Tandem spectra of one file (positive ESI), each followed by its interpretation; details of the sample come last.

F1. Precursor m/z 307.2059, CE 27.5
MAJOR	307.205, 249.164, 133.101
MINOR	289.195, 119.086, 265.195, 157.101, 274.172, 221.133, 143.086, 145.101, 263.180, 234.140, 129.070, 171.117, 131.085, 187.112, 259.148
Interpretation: Composition C22H27O+; not identified further.
Peak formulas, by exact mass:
  307.205 precursor
  289.195 C22H25+ loss of H2O
  274.172 C21H22+•
  265.195 C20H25+ loss of C2H2O
  263.180 C20H23+ loss of C2H4O
  259.148 C20H19+ loss of C2H8O
  249.164 C19H21+ loss of C3H6O
  234.140 C18H18+•
  221.133 C17H17+ loss of C5H10O
  187.112 C13H15O+ loss of C9H12
  171.117 C13H15+ loss of C9H12O
  157.101 C12H13+ loss of C10H14O
  145.101 C11H13+ loss of C11H14O
  143.086 C11H11+ loss of C11H16O
  133.101 C10H13+ loss of C12H14O
  131.085 C10H11+ loss of C12H16O
  129.070 C10H9+ loss of C12H18O
  119.086 C9H11+ loss of C13H16O

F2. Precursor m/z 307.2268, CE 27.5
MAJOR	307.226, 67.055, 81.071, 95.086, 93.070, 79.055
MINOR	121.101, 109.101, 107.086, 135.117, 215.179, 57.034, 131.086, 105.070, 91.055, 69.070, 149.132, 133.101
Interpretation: Composition C19H31O3+; not identified further.
Peak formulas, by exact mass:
  307.226 precursor
  215.179 C16H23+ loss of C3H8O3
  149.132 C11H17+ loss of C8H14O3
  135.117 C10H15+ loss of C9H16O3
  133.101 C10H13+ loss of C9H18O3
  131.086 C10H11+ loss of C9H20O3
  121.101 C9H13+ loss of C10H18O3
  109.101 C8H13+ loss of C11H18O3
  107.086 C8H11+
  105.070 C8H9+
  95.086 C7H11+
  93.070 C7H9+
  91.055 C7H7+
  81.071 C6H9+
  79.055 C6H7+
  69.070 C5H9+
  67.055 C5H7+
  57.034 C3H5O+

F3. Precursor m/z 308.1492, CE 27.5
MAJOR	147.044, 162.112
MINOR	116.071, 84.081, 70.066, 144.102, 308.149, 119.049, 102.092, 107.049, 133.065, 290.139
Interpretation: Likely formula C16H21NO5 ([M+H]+, ion C16H22NO5+).
Peak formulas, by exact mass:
  308.149 precursor
  290.139 C16H20NO4+ loss of H2O
  162.112 C7H16NO3+ loss of C9H6O2
  147.044 C9H7O2+ loss of C7H15NO3
  144.102 C7H14NO2+ loss of C9H8O3
  133.065 C9H9O+ loss of C7H13NO4
  119.049 C8H7O+ loss of C8H15NO4
  116.071 C5H10NO2+ loss of C11H12O3
  107.049 C7H7O+
  102.092 C5H12NO+
  84.081 C5H10N+
  70.066 C4H8N+

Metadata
Organism listed for the study: Taxus wallichiana var. chinensis
Instrument: Q Exactive
Dataset: Reference metabolome of Taxus wallichiana var. chinensis, several tissues, redundant spectra removed
